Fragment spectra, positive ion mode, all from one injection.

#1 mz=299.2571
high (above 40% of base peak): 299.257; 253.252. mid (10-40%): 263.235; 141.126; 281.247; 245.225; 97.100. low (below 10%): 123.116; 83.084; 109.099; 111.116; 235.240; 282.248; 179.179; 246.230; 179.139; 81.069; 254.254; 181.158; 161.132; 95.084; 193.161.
The ion is C18H35O3+. (p = 1.00). Elutes at 5.7 min.
Peak assignments: 299.257 = C18H35O3+ precursor | 281.247 = C18H33O2+ | 263.235 = C18H31O+ | 253.252 = C17H33O+ | 245.225 = C18H29+ | 235.240 = C17H31+ | 181.158 = C12H21O+ | 179.179 = C13H23+ | 161.132 = C12H17+ | 141.126 = C9H17O+ | 123.116 = C9H15+ | 111.116 = C8H15+ | 97.100 = C7H13+ | 95.084 = C7H11+ | 83.084 = C6H11+ | 81.069 = C6H9+

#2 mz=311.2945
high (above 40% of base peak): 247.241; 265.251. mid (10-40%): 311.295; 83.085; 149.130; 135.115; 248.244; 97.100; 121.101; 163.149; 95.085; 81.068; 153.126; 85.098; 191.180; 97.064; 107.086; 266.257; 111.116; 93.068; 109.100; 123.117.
C20H39O2+; most likely C20H38O2 as [M+H]+. No structure assigned. (p = 0.97). Elutes at 6.9 min.
Peak assignments: 311.295 = C20H39O2+ precursor | 265.251 = C18H33O+ | 247.241 = C18H31+ | 153.126 = C10H17O+ | 149.130 = C11H17+ | 135.115 = C10H15+ | 123.117 = C9H15+ | 121.101 = C9H13+ | 111.116 = C8H15+ | 109.100 = C8H13+ | 107.086 = C8H11+ | 97.100 = C7H13+ | 97.064 = C6H9O+ | 95.085 = C7H11+ | 93.068 = C7H9+ | 83.085 = C6H11+

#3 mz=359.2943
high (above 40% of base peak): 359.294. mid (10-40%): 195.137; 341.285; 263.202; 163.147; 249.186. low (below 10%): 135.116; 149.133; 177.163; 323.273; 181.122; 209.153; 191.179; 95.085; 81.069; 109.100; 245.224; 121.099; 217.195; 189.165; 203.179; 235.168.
The ion is C24H39O2+. (p = 1.00). Elutes at 5.2 min.
Peak assignments: 359.294 = C24H39O2+ precursor | 341.285 = C24H37O+ | 323.273 = C24H35+ | 245.224 = C18H29+ | 235.168 = C15H23O2+ | 217.195 = C16H25+ | 209.153 = C13H21O2+ | 203.179 = C15H23+ | 195.137 = C12H19O2+ | 191.179 = C14H23+ | 181.122 = C11H17O2+ | 177.163 = C13H21+ | 163.147 = C12H19+ | 149.133 = C11H17+ | 135.116 = C10H15+ | 121.099 = C9H13+ | 109.100 = C8H13+ | 95.085 = C7H11+ | 81.069 = C6H9+

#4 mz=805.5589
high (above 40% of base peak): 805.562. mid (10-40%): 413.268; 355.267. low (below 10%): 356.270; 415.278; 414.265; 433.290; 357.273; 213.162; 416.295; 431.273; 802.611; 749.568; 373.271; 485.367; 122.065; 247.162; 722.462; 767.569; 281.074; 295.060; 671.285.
The ion is C48H78NaO8+. This ion alone may not settle the call. (p = 0.90). Elutes at 6.7 min.
Peak assignments: 805.562 = C48H78NaO8+ precursor | 413.268 = C26H37O4+ | 295.060 = C17H11O5+ | 213.162 = C16H21+

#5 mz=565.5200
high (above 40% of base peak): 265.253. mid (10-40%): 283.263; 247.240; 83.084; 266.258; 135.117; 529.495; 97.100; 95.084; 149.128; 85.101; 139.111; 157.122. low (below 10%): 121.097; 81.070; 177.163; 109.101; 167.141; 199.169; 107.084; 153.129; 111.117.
The ion is C36H69O4+. (p = 1.00). Elutes at 7.0 min.
Peak assignments: 529.495 = C36H65O2+ | 283.263 = C18H35O2+ | 265.253 = C18H33O+ | 247.240 = C18H31+ | 199.169 = C12H23O2+ | 177.163 = C13H21+ | 167.141 = C11H19O+ | 157.122 = C9H17O2+ | 139.111 = C9H15O+ | 135.117 = C10H15+ | 111.117 = C8H15+ | 109.101 = C8H13+ | 107.084 = C8H11+ | 97.100 = C7H13+ | 95.084 = C7H11+ | 85.101 = C6H13+ | 81.070 = C6H9+

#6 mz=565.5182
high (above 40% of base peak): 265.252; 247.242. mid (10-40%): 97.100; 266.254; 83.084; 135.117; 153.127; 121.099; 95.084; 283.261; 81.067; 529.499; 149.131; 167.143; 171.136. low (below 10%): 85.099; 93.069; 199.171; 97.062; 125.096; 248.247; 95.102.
The ion is C36H69O4+. Likely class: Fatty Acyls. (p = 1.00). Elutes at 7.0 min.
Peak assignments: 529.499 = C36H65O2+ | 283.261 = C18H35O2+ | 265.252 = C18H33O+ | 247.242 = C18H31+ | 171.136 = C10H19O2+ | 167.143 = C11H19O+ | 153.127 = C10H17O+ | 149.131 = C11H17+ | 135.117 = C10H15+ | 125.096 = C8H13O+ | 97.100 = C7H13+ | 95.084 = C7H11+ | 93.069 = C7H9+ | 85.099 = C6H13+ | 83.084 = C6H11+

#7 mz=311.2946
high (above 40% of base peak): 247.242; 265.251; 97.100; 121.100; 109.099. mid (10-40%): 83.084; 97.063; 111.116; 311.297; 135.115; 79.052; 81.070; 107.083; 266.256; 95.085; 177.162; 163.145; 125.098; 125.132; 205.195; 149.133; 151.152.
C20H39O2+; most likely C20H38O2 as [M+H]+. No structure assigned. Likely class: Fatty Acyls. (p = 0.94). Elutes at 6.9 min.
Peak assignments: 265.251 = C18H33O+ | 247.242 = C18H31+ | 149.133 = C11H17+ | 135.115 = C10H15+ | 125.132 = C9H17+ | 121.100 = C9H13+ | 111.116 = C8H15+ | 109.099 = C8H13+ | 97.100 = C7H13+ | 97.063 = C6H9O+ | 95.085 = C7H11+ | 83.084 = C6H11+ | 81.070 = C6H9+ | 79.052 = C6H7+

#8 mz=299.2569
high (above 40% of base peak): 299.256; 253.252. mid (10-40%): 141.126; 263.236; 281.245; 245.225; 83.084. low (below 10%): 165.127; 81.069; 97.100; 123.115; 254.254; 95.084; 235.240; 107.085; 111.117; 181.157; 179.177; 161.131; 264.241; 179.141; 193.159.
The ion is C18H35O3+. (p = 1.00). Elutes at 5.7 min.
Peak assignments: 299.256 = C18H35O3+ precursor | 281.245 = C18H33O2+ | 263.236 = C18H31O+ | 253.252 = C17H33O+ | 245.225 = C18H29+ | 235.240 = C17H31+ | 181.157 = C12H21O+ | 179.177 = C13H23+ | 161.131 = C12H17+ | 141.126 = C9H17O+ | 123.115 = C9H15+ | 111.117 = C8H15+ | 107.085 = C8H11+ | 97.100 = C7H13+ | 95.084 = C7H11+ | 83.084 = C6H11+ | 81.069 = C6H9+

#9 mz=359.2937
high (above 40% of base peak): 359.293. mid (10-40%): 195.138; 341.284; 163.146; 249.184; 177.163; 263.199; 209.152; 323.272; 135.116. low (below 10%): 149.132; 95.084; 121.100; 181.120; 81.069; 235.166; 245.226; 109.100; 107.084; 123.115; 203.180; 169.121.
The ion is C24H39O2+. Likely class: Steroids and steroid derivatives. (p = 1.00). Elutes at 5.2 min.
Peak assignments: 359.293 = C24H39O2+ precursor | 341.284 = C24H37O+ | 323.272 = C24H35+ | 263.199 = C17H27O2+ | 249.184 = C16H25O2+ | 245.226 = C18H29+ | 235.166 = C15H23O2+ | 209.152 = C13H21O2+ | 203.180 = C15H23+ | 195.138 = C12H19O2+ | 181.120 = C11H17O2+ | 177.163 = C13H21+ | 169.121 = C10H17O2+ | 163.146 = C12H19+ | 149.132 = C11H17+ | 135.116 = C10H15+ | 123.115 = C9H15+ | 121.100 = C9H13+ | 109.100 = C8H13+ | 107.084 = C8H11+ | 95.084 = C7H11+ | 81.069 = C6H9+

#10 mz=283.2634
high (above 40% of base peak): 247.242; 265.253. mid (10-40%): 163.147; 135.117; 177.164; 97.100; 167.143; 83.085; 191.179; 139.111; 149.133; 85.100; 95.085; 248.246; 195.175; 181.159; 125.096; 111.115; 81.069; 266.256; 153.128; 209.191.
The ion is C18H35O2+. (p = 1.00). Elutes at 5.5 min.
Peak assignments: 265.253 = C18H33O+ | 247.242 = C18H31+ | 209.191 = C14H25O+ | 195.175 = C13H23O+ | 167.143 = C11H19O+ | 153.128 = C10H17O+ | 149.133 = C11H17+ | 139.111 = C9H15O+ | 135.117 = C10H15+ | 125.096 = C8H13O+ | 111.115 = C8H15+ | 97.100 = C7H13+ | 95.085 = C7H11+ | 85.100 = C6H13+ | 83.085 = C6H11+ | 81.069 = C6H9+

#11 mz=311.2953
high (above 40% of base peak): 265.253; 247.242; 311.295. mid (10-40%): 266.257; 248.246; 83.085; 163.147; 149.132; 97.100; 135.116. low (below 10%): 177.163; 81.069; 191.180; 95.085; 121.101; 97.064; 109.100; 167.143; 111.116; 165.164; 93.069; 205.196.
FA 18:1 ethyl ester, C20H38O2, [M+H]+ (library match). Elutes at 6.9 min.
Peak assignments: 311.295 = C20H39O2+ precursor | 265.253 = C18H33O+ | 247.242 = C18H31+ | 167.143 = C11H19O+ | 165.164 = C12H21+ | 163.147 = C12H19+ | 149.132 = C11H17+ | 135.116 = C10H15+ | 121.101 = C9H13+ | 111.116 = C8H15+ | 109.100 = C8H13+ | 97.100 = C7H13+ | 97.064 = C6H9O+ | 95.085 = C7H11+ | 93.069 = C7H9+ | 83.085 = C6H11+ | 81.069 = C6H9+

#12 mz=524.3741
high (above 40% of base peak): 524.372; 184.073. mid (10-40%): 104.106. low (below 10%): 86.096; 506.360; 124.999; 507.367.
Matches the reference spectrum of LPC 18:0: C26H54NO7P, ion [M+H]+. Elutes at 5.5 min.
Peak assignments: 524.372 = C26H55NO7P+ precursor | 506.360 = C26H53NO6P+ | 184.073 = C5H15NO4P+ | 124.999 = C2H6O4P+ | 104.106 = C5H14NO+ | 86.096 = C5H12N+

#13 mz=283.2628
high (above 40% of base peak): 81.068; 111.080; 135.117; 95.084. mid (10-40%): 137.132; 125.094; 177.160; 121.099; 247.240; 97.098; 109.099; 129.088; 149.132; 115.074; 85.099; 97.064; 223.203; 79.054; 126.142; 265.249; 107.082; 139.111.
The ion is C18H35O2+. Possibly formed in the source. (p = 1.00). Elutes at 7.0 min.
Peak assignments: 265.249 = C18H33O+ | 247.240 = C18H31+ | 223.203 = C15H27O+ | 149.132 = C11H17+ | 139.111 = C9H15O+ | 137.132 = C10H17+ | 135.117 = C10H15+ | 125.094 = C8H13O+ | 121.099 = C9H13+ | 115.074 = C6H11O2+ | 111.080 = C7H11O+ | 97.064 = C6H9O+ | 85.099 = C6H13+ | 81.068 = C6H9+ | 79.054 = C6H7+

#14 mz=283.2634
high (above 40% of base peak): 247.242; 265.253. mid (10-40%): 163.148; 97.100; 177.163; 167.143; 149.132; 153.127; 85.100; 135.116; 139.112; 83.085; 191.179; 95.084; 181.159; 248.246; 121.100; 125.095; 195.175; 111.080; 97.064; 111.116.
The ion is C18H35O2+. (p = 1.00). Elutes at 5.5 min.
Peak assignments: 265.253 = C18H33O+ | 247.242 = C18H31+ | 195.175 = C13H23O+ | 181.159 = C12H21O+ | 167.143 = C11H19O+ | 153.127 = C10H17O+ | 149.132 = C11H17+ | 139.112 = C9H15O+ | 135.116 = C10H15+ | 125.095 = C8H13O+ | 121.100 = C9H13+ | 111.116 = C8H15+ | 111.080 = C7H11O+ | 97.100 = C7H13+ | 97.064 = C6H9O+ | 95.084 = C7H11+ | 85.100 = C6H13+ | 83.085 = C6H11+

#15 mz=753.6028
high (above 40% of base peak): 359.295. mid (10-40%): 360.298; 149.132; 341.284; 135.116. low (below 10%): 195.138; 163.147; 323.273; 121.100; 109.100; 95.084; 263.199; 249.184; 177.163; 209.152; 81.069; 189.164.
The ion is C48H81O6+. (p = 1.00). Elutes at 5.2 min.
Peak assignments: 359.295 = C24H39O2+ | 341.284 = C24H37O+ | 323.273 = C24H35+ | 263.199 = C17H27O2+ | 249.184 = C16H25O2+ | 209.152 = C13H21O2+ | 195.138 = C12H19O2+ | 189.164 = C14H21+ | 177.163 = C13H21+ | 163.147 = C12H19+ | 149.132 = C11H17+ | 135.116 = C10H15+ | 121.100 = C9H13+ | 109.100 = C8H13+ | 95.084 = C7H11+ | 81.069 = C6H9+

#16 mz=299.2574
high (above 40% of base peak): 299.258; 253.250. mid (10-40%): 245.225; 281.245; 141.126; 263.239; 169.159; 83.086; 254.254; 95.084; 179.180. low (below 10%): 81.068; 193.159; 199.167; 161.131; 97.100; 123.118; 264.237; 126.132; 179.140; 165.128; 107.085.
C18H35O3+; most likely C18H34O3 as [M+H]+. No structure assigned. (p = 1.00). Elutes at 5.7 min.
Ranked candidates for C18H34O3 [M+H]+: 10-Oxooctadecanoic acid, CCCCCCCCC(=O)CCCCCCCCC(=O)O, p=28% | FA 18:1+1O, CCCCCCCCC1OC1CCCCCCCC(=O)O, p=5% | 8-oxo-octadecanoic acid, CCCCCCCCCCC(=O)CCCCCCC(=O)O, p=4% | something else, p=63%
Peak assignments: 299.258 = C18H35O3+ precursor | 281.245 = C18H33O2+ | 253.250 = C17H33O+ | 245.225 = C18H29+ | 199.167 = C12H23O2+ | 161.131 = C12H17+ | 141.126 = C9H17O+ | 107.085 = C8H11+ | 97.100 = C7H13+ | 95.084 = C7H11+ | 83.086 = C6H11+ | 81.068 = C6H9+

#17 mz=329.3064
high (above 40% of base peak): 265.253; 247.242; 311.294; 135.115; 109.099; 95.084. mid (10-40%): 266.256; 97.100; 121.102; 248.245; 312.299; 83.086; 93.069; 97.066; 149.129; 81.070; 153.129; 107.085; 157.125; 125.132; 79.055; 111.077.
C20H41O3+; most likely C20H40O3 as [M+H]+. No structure assigned. Likely class: Fatty Acyls. (p = 0.95). Elutes at 6.9 min.
Ranked candidates for C20H40O3 [M+H]+: ethyl 12-hydroxyoctadecanoate, CCCCCCC(O)CCCCCCCCCCC(=O)OCC, p=9% | ethyl 10-hydroxyoctadecanoate, CCCCCCCCC(O)CCCCCCCCC(=O)OCC, p=7% | ethyl 9-hydroxyoctadecanoate, CCCCCCCCCC(O)CCCCCCCC(=O)OCC, p=6% | something else, p=78%
Peak assignments: 311.294 = C20H39O2+ | 265.253 = C18H33O+ | 247.242 = C18H31+ | 135.115 = C10H15+ | 125.132 = C9H17+ | 121.102 = C9H13+ | 107.085 = C8H11+ | 97.100 = C7H13+ | 95.084 = C7H11+ | 93.069 = C7H9+ | 83.086 = C6H11+ | 81.070 = C6H9+ | 79.055 = C6H7+

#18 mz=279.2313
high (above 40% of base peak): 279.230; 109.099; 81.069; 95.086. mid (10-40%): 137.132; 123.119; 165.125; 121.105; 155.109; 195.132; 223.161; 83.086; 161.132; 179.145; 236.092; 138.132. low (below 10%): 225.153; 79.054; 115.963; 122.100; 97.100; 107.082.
The ion is C18H31O2+. (p = 1.00). Elutes at 6.0 min.
Peak assignments: 279.230 = C18H31O2+ precursor | 165.125 = C11H17O+ | 161.132 = C12H17+ | 137.132 = C10H17+ | 109.099 = C8H13+ | 97.100 = C7H13+ | 95.086 = C7H11+ | 83.086 = C6H11+ | 81.069 = C6H9+ | 79.054 = C6H7+

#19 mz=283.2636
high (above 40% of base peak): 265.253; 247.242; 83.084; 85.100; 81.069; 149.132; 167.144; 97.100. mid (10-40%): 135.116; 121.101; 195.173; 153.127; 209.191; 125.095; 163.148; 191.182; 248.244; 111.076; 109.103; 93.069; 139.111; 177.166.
The ion is C18H35O2+. (p = 1.00). Elutes at 5.4 min.
Peak assignments: 265.253 = C18H33O+ | 247.242 = C18H31+ | 195.173 = C13H23O+ | 153.127 = C10H17O+ | 149.132 = C11H17+ | 139.111 = C9H15O+ | 135.116 = C10H15+ | 125.095 = C8H13O+ | 121.101 = C9H13+ | 97.100 = C7H13+ | 93.069 = C7H9+ | 85.100 = C6H13+ | 83.084 = C6H11+ | 81.069 = C6H9+

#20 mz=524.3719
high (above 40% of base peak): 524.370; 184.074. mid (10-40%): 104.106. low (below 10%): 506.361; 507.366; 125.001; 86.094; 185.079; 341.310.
[M+H]+ of LPC 18:0, C26H54NO7P (rule-based lipid annotation). The spectrum gives chain length, not branching or attachment site. Elutes at 5.6 min.
Peak assignments: 524.370 = C26H55NO7P+ precursor | 506.361 = C26H53NO6P+ | 184.074 = C12H10NO+ | 104.106 = C5H14NO+

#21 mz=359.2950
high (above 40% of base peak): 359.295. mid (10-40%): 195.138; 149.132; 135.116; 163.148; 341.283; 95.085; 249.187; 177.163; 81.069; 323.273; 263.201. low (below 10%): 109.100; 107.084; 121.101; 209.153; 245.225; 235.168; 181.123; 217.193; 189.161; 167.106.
The ion is C24H39O2+. Likely class: Steroids and steroid derivatives. (p = 1.00). Elutes at 5.2 min.
Peak assignments: 359.295 = C24H39O2+ precursor | 341.283 = C24H37O+ | 323.273 = C24H35+ | 263.201 = C17H27O2+ | 245.225 = C18H29+ | 235.168 = C15H23O2+ | 217.193 = C16H25+ | 209.153 = C13H21O2+ | 195.138 = C12H19O2+ | 189.161 = C14H21+ | 181.123 = C11H17O2+ | 177.163 = C13H21+ | 167.106 = C10H15O2+ | 163.148 = C12H19+ | 149.132 = C11H17+ | 135.116 = C10H15+ | 121.101 = C9H13+ | 109.100 = C8H13+ | 107.084 = C8H11+ | 95.085 = C7H11+ | 81.069 = C6H9+

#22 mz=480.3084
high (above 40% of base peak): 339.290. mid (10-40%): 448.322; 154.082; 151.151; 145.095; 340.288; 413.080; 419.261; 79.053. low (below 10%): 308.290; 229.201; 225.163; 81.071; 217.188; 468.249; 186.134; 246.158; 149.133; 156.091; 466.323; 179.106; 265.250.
[M+H]+ of LPE 18:1, C23H46NO7P (rule-based lipid annotation). Double-bond position and branching are not determined. Elutes at 4.9 min.
Peak assignments: 339.290 = C21H39O3+ | 308.290 = C20H38NO+ | 265.250 = C18H33O+ | 225.163 = C17H21+ | 179.106 = C11H15O2+ | 79.053 = C6H7+

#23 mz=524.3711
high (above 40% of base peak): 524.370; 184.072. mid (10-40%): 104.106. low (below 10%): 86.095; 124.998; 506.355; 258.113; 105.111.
Level 3: LPC 18:0 | C26H54NO7P | [M+H]+. The spectrum gives chain length, not branching or attachment site. Elutes at 5.5 min.
Peak assignments: 524.370 = C26H55NO7P+ precursor | 506.355 = C26H53NO6P+ | 184.072 = C5H15NO4P+ | 104.106 = C5H14NO+ | 86.095 = C5H12N+

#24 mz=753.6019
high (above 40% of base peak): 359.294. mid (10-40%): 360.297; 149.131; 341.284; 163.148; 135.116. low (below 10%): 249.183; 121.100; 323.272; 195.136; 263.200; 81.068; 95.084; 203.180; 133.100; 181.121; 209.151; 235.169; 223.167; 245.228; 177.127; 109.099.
The ion is C48H81O6+. (p = 1.00). Elutes at 5.2 min.
Peak assignments: 359.294 = C24H39O2+ | 341.284 = C24H37O+ | 323.272 = C24H35+ | 263.200 = C17H27O2+ | 249.183 = C16H25O2+ | 235.169 = C15H23O2+ | 223.167 = C14H23O2+ | 209.151 = C13H21O2+ | 203.180 = C15H23+ | 195.136 = C12H19O2+ | 181.121 = C11H17O2+ | 177.127 = C12H17O+ | 163.148 = C12H19+ | 149.131 = C11H17+ | 135.116 = C10H15+ | 133.100 = C10H13+ | 121.100 = C9H13+ | 95.084 = C7H11+ | 81.068 = C6H9+

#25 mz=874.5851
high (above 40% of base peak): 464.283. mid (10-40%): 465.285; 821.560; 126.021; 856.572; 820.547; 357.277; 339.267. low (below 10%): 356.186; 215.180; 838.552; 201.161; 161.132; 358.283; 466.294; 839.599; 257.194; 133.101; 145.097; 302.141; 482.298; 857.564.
C50H84NO9S+; most likely C50H83NO9S as [M+H]+. No structure assigned. Likely class: Steroids and steroid derivatives. (p = 0.92). Elutes at 6.2 min.
Ranked candidates for C50H83NO9S [M+H]+: CC(CCC(=O)OC1CCC2(C)C(C1)CC(O)C1C2CCC2(C)C(C(C)CCC(=O)NCCS(=O)(=O)O)CCC12)C1CCC2C3C(O)CC4CC(O)CCC4(C)C3CCC12C, p=17% | CC(CCC(=O)OC1CCC2(C)C(CCC3C2CC(O)C2(C)C(C(C)CCC(=O)NCCS(=O)(=O)O)CCC32)C1)C1CCC2C3C(O)CC4CC(O)CCC4(C)C3CCC12C, p=17% | CC(CCC(=O)OC1CC2CC(O)CCC2(C)C2CCC3(C)C(C(C)CCC(=O)NCCS(=O)(=O)O)CCC3C12)C1CCC2C3C(O)CC4CC(O)CCC4(C)C3CCC12C, p=4% | something else, p=62%
Peak assignments: 856.572 = C50H82NO8S+ | 821.560 = C47H81O9S+ | 820.547 = C50H78NO6S+ | 257.194 = C15H29OS+ | 201.161 = C15H21+ | 161.132 = C12H17+ | 133.101 = C10H13+ | 126.021 = C2H8NO3S+

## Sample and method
Organism or sample type: Homo sapiens
Instrument: maXis
Sample: extract: methanol-water (1:1); clinical group: healthy; method: reverse phase C18, ESI positive, maXis II; material: feces
Title: twin study
